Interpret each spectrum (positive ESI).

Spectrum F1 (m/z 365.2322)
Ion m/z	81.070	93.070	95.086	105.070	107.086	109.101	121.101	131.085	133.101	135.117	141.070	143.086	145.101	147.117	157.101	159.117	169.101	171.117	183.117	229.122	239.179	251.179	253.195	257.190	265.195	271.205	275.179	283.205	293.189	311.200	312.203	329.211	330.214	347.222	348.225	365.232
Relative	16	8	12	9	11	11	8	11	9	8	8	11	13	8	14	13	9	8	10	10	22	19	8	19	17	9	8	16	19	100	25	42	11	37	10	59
ion	C6H9+	C7H9+	C7H11+	C8H9+	C8H11+	C8H13+	-	C10H11+	C10H13+	C10H15+	C11H9+	C11H11+	C11H13+	C11H15+	C12H13+	C12H15+	C13H13+	C13H15+	C14H15+	-	C18H23+	C19H23+	C19H25+	C18H25O+	C20H25+	C19H27O+ (loss of C2H6O4)	C21H23+ (loss of H10O5)	C20H27O+ (loss of CH6O4)	C21H25O+ (loss of H8O4)	C21H27O2+ (loss of 3 H2O)	-	C21H29O3+ (loss of 2 H2O)	-	C21H31O4+ (loss of H2O)	-	precursor
Call: Composition C21H33O5+; not identified further. Estimated probability 1.00. Retention 2.5 min.

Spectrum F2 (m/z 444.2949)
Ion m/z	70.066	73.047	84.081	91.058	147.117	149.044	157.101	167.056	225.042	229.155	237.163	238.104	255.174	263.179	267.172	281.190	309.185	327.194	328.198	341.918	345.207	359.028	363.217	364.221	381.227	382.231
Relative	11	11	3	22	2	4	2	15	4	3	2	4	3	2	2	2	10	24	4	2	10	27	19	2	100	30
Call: Not annotated. Retention 1.6 min.

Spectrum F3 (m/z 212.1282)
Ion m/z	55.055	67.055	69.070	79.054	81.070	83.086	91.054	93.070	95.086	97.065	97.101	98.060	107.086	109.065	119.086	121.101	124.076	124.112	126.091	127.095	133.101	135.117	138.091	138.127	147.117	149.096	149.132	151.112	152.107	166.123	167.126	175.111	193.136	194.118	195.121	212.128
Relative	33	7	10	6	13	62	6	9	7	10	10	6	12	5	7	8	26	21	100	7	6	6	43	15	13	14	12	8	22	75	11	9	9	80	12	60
ion	C4H7+	C5H7+	C5H9+	C6H7+	C6H9+	C6H11+	C7H7+	C7H9+	C7H11+	C6H9O+	C7H13+	C5H8NO+	C8H11+	C7H9O+	C9H11+ (loss of C2H7NO3)	-	C7H10NO+ (loss of C4H8O2)	C8H14N+ (loss of C3H4O3)	C7H12NO+ (loss of C4H6O2)	-	C10H13+ (loss of CH5NO3)	C10H15+ (loss of CH3NO3)	C8H12NO+ (loss of C3H6O2)	C9H16N+ (loss of C2H2O3)	-	C10H13O+ (loss of CH5NO2)	-	C10H15O+ (loss of CH3NO2)	C9H14NO+ (loss of C2H4O2)	C10H16NO+ (loss of CH2O2)	-	-	-	C11H16NO2+ (loss of H2O)	-	precursor
Call: Composition C11H18NO3+; not identified further. Estimated probability 1.00. Retention 2.7 min.

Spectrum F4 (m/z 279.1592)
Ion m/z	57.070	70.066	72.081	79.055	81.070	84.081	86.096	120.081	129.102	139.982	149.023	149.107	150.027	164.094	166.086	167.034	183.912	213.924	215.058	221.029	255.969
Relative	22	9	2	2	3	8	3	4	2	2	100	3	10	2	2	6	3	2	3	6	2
ion	C4H9+	-	-	-	-	-	-	-	-	-	C8H5O3+	-	-	-	-	C8H7O4+	-	-	-	-	-
Call: C16H23O4+; most likely C16H22O4 as [M+H]+. No structure assigned. Class: Benzene and substituted derivatives. Estimated probability 0.90. Retention 1.1 min.
Ranked candidates for C16H22O4 [M+H]+: Octyl hydrogen phthalate, CCCCCCCCOC(=O)c1ccccc1C(=O)O: 10% | Diisobutyl phthalate, CC(C)COC(=O)c1ccccc1C(=O)OCC(C)C: 9% | Dibutyl phthalate, CCCCOC(=O)c1ccccc1C(=O)OCCCC: 7% | 1-O-butyl 2-O-tert-butyl benzene-1,2-dicarboxylate, CCCCOC(=O)c1ccccc1C(=O)OC(C)(C)C: 4% | not listed: 70%

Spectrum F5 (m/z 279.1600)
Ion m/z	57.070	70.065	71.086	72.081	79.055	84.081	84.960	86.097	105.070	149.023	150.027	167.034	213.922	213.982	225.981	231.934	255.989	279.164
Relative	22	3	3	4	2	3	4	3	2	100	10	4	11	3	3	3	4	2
ion	C4H9+	-	-	-	-	-	-	-	-	C8H5O3+	-	C8H7O4+	-	-	-	-	-	-
Call: C16H23O4+; most likely C16H22O4 as [M+H]+. No structure assigned. Class: Benzene and substituted derivatives. Estimated probability 0.97. Retention 1.3 min.
Ranked candidates for C16H22O4 [M+H]+: Dibutyl phthalate, CCCCOC(=O)c1ccccc1C(=O)OCCCC: 30% | Diisobutyl phthalate, CC(C)COC(=O)c1ccccc1C(=O)OCC(C)C: 6% | not listed: 64%

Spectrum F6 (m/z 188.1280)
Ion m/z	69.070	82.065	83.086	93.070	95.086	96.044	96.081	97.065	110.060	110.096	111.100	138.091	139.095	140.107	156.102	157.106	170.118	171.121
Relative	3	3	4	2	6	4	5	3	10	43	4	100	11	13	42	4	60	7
ion	-	-	-	-	C7H11+ (loss of C2H7NO3)	C5H6NO+ (loss of C4H12O2)	C6H10N+ (loss of C3H8O3)	-	C6H8NO+ (loss of C3H10O2)	C7H12N+ (loss of C2H6O3)	-	C8H12NO+ (loss of CH6O2)	-	C8H14NO+ (loss of CH4O2)	C8H14NO2+ (loss of CH4O)	-	C9H16NO2+ (loss of H2O)	-
Call: C9H18NO3+; most likely C9H17NO3 as [M+H]+. No structure assigned. Estimated probability 0.99. Retention 2.1 min.

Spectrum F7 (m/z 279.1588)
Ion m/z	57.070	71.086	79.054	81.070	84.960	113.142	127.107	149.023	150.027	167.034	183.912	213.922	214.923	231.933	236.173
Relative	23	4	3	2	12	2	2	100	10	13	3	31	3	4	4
ion	C4H9+	C5H11+	-	-	-	-	-	C8H5O3+	-	C8H7O4+	-	-	-	-	-
Call: C16H23O4+; most likely C16H22O4 as [M+H]+. No structure assigned. Class: Benzene and substituted derivatives. Estimated probability 0.96. Retention 0.1 min.
Ranked candidates for C16H22O4 [M+H]+: Dibutyl phthalate, CCCCOC(=O)c1ccccc1C(=O)OCCCC: 30% | Diisobutyl phthalate, CC(C)COC(=O)c1ccccc1C(=O)OCC(C)C: 6% | not listed: 64%

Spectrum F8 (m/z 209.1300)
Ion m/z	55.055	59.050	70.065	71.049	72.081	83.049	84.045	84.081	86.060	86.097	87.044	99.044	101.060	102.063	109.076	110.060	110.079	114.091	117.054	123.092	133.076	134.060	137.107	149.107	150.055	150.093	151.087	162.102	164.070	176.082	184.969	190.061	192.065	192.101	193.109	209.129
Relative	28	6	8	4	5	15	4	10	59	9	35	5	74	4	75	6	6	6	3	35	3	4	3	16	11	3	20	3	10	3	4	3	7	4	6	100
ion	C4H7+	C3H7O+	C4H8N+	C4H7O+	C4H10N+	C5H7O+	C4H6NO+	C5H10N+	C4H8NO+	C5H12N+	C4H7O2+	C5H7O2+	C5H9O2+	-	C6H9N2+	C6H8NO+ (loss of C5H9NO)	-	C6H12NO+ (loss of C5H5NO)	-	C7H11N2+ (loss of C4H6O2)	C8H9N2+ (loss of C3H8O2)	C8H8NO+ (loss of C3H9NO)	C8H13N2+ (loss of C3H4O2)	C9H13N2+ (loss of C2H4O2)	C8H8NO2+ (loss of C3H9N)	-	C8H11N2O+ (loss of C3H6O)	-	C9H10NO2+ (loss of C2H7N)	-	-	-	-	-	-	precursor
Call: Composition C11H17N2O2+; not identified further. Estimated probability 0.97. Retention 0.4 min.

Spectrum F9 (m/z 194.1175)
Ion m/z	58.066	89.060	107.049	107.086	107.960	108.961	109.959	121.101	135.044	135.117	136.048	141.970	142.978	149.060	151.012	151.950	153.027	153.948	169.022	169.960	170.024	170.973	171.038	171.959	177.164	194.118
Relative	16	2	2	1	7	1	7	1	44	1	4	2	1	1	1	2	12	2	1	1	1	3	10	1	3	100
ion	C3H8N+	-	C7H7O+ (loss of C4H9NO)	-	-	-	-	-	C8H7O2+ (loss of C3H9N)	-	-	-	-	-	-	-	-	-	-	-	-	-	-	-	-	precursor
Call: C11H16NO2+; most likely C11H15NO2 as [M+H]+. No structure assigned. Estimated probability 0.95. Retention 0.0 min.
Ranked candidates for C11H15NO2 [M+H]+: Butyl 4-aminobenzoate, CCCCOC(=O)c1ccc(N)cc1: 10% | CNC(C)Cc1cccc(C(=O)O)c1 (in silico): 3% | not listed: 87%

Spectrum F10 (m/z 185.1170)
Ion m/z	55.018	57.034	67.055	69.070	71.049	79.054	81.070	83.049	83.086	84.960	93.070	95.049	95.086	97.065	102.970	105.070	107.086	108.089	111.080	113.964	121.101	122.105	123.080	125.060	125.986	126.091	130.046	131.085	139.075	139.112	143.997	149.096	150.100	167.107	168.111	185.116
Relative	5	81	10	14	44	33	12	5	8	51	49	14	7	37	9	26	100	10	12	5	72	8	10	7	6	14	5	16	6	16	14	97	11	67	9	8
ion	C3H3O+	C3H5O+	C5H7+	C5H9+	C4H7O+	C6H7+	C6H9+	C5H7O+	C6H11+	-	C7H9+ (loss of C3H8O3)	C6H7O+ (loss of C4H10O2)	C7H11+ (loss of C3H6O3)	C6H9O+ (loss of C4H8O2)	-	C8H9+ (loss of C2H8O3)	C8H11+ (loss of C2H6O3)	-	C7H11O+ (loss of C3H6O2)	-	-	-	C8H11O+ (loss of C2H6O2)	C7H9O2+ (loss of C3H8O)	-	-	-	C10H11+ (loss of 3 H2O)	C8H11O2+ (loss of C2H6O)	C9H15O+ (loss of CH2O2)	-	C10H13O+ (loss of 2 H2O)	-	C10H15O2+ (loss of H2O)	-	precursor
Call: C10H17O3+; most likely C10H16O3 as [M+H]+. No structure assigned. Estimated probability 0.77. Retention 2.1 min.

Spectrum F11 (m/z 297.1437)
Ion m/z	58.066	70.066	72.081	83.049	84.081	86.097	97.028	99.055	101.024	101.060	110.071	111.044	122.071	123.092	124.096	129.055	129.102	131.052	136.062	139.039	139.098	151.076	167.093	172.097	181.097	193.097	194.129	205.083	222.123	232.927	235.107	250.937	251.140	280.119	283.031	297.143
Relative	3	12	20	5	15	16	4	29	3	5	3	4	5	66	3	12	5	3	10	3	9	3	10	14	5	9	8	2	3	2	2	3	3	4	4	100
ion	C3H8N+	C4H8N+	C4H10N+	C5H7O+	C5H10N+	C5H12N+	C5H5O2+	C4H7N2O+	C4H5O3+	-	-	C6H7O2+	-	C7H11N2+	-	C6H9O3+	C6H13N2O+	-	C7H8N2O+•	C7H7O3+	-	C9H11O2+	C9H13NO2+•	C8H14NO3+	C9H13N2O2+	C10H13N2O2+	C12H18O2+•	-	-	-	-	-	C13H19N2O3+ (loss of CH2O2)	C14H18NO5+ (loss of NH3)	-	precursor
Call: C14H21N2O5+ fits the precursor and fragments; [M+H]+ of C14H20N2O5. Structure not assigned. Retention 0.7 min.

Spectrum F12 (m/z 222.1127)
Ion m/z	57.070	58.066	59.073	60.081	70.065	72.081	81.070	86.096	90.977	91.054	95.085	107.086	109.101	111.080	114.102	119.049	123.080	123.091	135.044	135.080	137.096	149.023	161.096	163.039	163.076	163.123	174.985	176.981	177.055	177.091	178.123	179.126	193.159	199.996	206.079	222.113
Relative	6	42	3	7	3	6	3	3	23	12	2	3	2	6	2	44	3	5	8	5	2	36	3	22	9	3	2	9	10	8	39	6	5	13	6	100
ion	C4H9+	C3H8N+	-	C3H10N+	C4H8N+	C4H10N+	C6H9+	C5H12N+	-	C7H7+	C7H11+	C8H11+	C8H13+	C7H11O+	-	C8H7O+	C8H11O+ (loss of C4H5NO2)	-	C8H7O2+ (loss of C4H9NO)	C9H11O+ (loss of C3H5NO2)	C9H13O+ (loss of C3H3NO2)	C8H5O3+ (loss of C4H11N)	C11H13O+ (loss of CH3NO2)	C9H7O3+ (loss of C3H9N)	C10H11O2+ (loss of C2H5NO)	-	-	-	C10H9O3+ (loss of C2H7N)	C11H13O2+ (loss of CH3NO)	C11H16NO+ (loss of CO2)	-	-	-	-	precursor
Call: Composition C12H16NO3+; not identified further. Estimated probability 1.00. Retention 1.3 min.
Ranked candidates for C12H16NO3 [M]+: C[N+](C)(C)CC(=O)c1ccc(C(=O)O)cc1 (in silico): 9% | C[N+](C)(C)C(C(=O)O)C(=O)c1ccccc1 (in silico): 7% | not listed: 84%

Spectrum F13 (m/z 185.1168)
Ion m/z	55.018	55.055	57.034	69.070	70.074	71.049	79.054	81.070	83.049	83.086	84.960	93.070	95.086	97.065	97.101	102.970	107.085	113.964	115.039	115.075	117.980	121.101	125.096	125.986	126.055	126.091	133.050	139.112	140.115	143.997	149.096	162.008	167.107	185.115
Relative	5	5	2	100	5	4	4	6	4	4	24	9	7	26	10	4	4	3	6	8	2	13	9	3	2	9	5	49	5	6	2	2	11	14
ion	C3H3O+	C4H7+	-	C5H9+	-	C4H7O+	-	C6H9+	C5H7O+	-	-	C7H9+ (loss of C3H8O3)	C7H11+ (loss of C3H6O3)	C6H9O+ (loss of C4H8O2)	C7H13+ (loss of C3H4O3)	-	C8H11+ (loss of C2H6O3)	-	C5H7O3+ (loss of C5H10)	C6H11O2+ (loss of C4H6O)	-	-	C8H13O+ (loss of C2H4O2)	-	-	-	-	C9H15O+ (loss of CH2O2)	-	-	-	-	C10H15O2+ (loss of H2O)	precursor
Call: C10H17O3+; most likely C10H16O3 as [M+H]+. No structure assigned. Estimated probability 0.71. Retention 2.4 min.

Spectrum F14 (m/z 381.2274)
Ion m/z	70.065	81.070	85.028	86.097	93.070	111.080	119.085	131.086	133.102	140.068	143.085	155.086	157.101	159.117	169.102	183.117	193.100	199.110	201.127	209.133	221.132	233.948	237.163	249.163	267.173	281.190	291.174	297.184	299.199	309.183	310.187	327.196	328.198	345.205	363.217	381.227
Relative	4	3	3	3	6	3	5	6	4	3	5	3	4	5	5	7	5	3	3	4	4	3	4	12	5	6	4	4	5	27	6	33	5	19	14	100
ion	-	C6H9+	C4H5O2+	-	C7H9+	C7H11O+	C9H11+	C10H11+	C10H13+	-	C11H11+	C12H11+	C12H13+	C12H15+	C13H13+	C14H15+	C15H13+	-	C14H17O+	C16H17+	-	-	C18H21+	C19H21+	C19H23O+	C20H25O+	C21H23O+ (loss of H10O5)	C20H25O2+ (loss of CH8O4)	C20H27O2+ (loss of CH6O4)	C21H25O2+ (loss of H8O4)	-	C21H27O3+ (loss of 3 H2O)	-	C21H29O4+ (loss of 2 H2O)	C21H31O5+ (loss of H2O)	precursor
Call: Precursor ion composition C21H33O6+; no structure assigned. Retention 0.8 min.

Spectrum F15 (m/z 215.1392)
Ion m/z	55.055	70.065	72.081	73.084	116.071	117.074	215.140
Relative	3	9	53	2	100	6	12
ion	C4H7+	C4H8N+ pyrrolinium (proline/pyrrolidine immonium)	C4H10N+ valine immonium	-	C5H10NO2+ (loss of C5H9NO)	-	precursor
Call: Neutral formula C10H18N2O3 ([M+H]+); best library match Valylproline, SMILES CC(C)C(N)C(=O)N1CCCC1C(=O)O. Retention 0.6 min.

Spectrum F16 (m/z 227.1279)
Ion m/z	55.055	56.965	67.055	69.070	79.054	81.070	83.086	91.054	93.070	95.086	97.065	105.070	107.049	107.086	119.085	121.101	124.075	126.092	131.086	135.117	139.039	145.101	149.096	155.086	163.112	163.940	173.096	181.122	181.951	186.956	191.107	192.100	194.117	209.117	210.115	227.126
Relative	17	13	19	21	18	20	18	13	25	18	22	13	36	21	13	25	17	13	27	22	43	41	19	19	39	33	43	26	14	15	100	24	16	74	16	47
ion	C4H7+	-	C5H7+	C5H9+	C6H7+	C6H9+	C6H11+	C7H7+	C7H9+	C7H11+	C6H9O+	C8H9+	C7H7O+	C8H11+	C9H11+	-	-	-	C10H11+ (loss of C2H8O4)	C10H15+ (loss of C2H4O4)	C7H7O3+ (loss of C5H12O)	C11H13+ (loss of CH6O4)	C10H13O+ (loss of C2H6O3)	C12H11+ (loss of H8O4)	C11H15O+ (loss of CH2O2 + H2O)	-	C12H13O+ (loss of 3 H2O)	C11H17O2+ (loss of CH2O2)	-	-	C12H15O2+ (loss of 2 H2O)	-	-	C12H17O3+ (loss of H2O)	-	precursor
Call: Composition C12H19O4+; not identified further. Estimated probability 1.00. Retention 2.7 min.

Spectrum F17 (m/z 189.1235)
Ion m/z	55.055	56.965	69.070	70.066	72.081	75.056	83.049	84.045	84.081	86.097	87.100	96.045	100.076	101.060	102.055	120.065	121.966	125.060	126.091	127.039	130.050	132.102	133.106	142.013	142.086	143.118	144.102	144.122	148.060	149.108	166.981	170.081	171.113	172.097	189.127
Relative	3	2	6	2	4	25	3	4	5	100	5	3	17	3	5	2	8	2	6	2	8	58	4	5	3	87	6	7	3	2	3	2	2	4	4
ion	-	-	C5H9+	-	-	C2H7N2O+	-	C4H6NO+	C5H10N+	C5H12N+	-	-	C5H10NO+ (loss of C3H7NO2)	-	C4H8NO2+ (loss of C4H9NO)	-	-	-	C7H12NO+ (loss of CH5NO2)	-	C5H8NO3+ (loss of C3H9N)	C6H14NO2+ (loss of C2H3NO)	-	-	-	C7H15N2O+ (loss of CH2O2)	C7H14NO2+ (loss of CH3NO)	-	-	-	-	-	-	-	-
Call: C8H17N2O3+; most likely C8H16N2O3 as [M+H]+. No structure assigned. Class: Carboxylic acids and derivatives. Estimated probability 0.92. Retention 0.6 min.
Ranked candidates for C8H16N2O3 [M+H]+: Gly-Ile, CCC(C)C(NC(=O)CN)C(=O)O: 15% | Gly-Leu, CC(C)CC(NC(=O)CN)C(=O)O: 12% | not listed: 73%

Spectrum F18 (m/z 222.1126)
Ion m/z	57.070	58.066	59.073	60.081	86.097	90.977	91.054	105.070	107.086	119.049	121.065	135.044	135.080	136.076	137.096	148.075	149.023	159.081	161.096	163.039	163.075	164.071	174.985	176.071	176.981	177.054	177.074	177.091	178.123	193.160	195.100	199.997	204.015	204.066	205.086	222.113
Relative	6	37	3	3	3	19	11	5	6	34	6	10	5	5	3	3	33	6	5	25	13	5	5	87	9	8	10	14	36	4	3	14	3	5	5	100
ion	C4H9+	C3H8N+	-	-	-	-	C7H7+	C8H9+	C8H11+	C8H7O+	C8H9O+	C8H7O2+ (loss of C4H9NO)	C9H11O+ (loss of C3H5NO2)	C8H10NO+ (loss of C4H6O2)	-	-	C8H5O3+ (loss of C4H11N)	C11H11O+ (loss of CH5NO2)	C11H13O+ (loss of CH3NO2)	C9H7O3+ (loss of C3H9N)	C10H11O2+ (loss of C2H5NO)	C9H10NO2+ (loss of C3H6O)	-	C10H10NO2+ (loss of C2H6O)	-	C10H9O3+ (loss of C2H7N)	-	C11H13O2+ (loss of CH3NO)	C11H16NO+ (loss of CO2)	-	-	-	-	-	C12H13O3+ (loss of NH3)	precursor
Call: C12H16NO3+; most likely C12H15NO3 as [M+H]+. No structure assigned. Estimated probability 0.91. Retention 1.4 min.

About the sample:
Species: Rattus norvegicus
Acquired on: Q Exactive
Sample metadata: material: feces
Project: ONR RatStudy
Tags: Sleep Deprivation
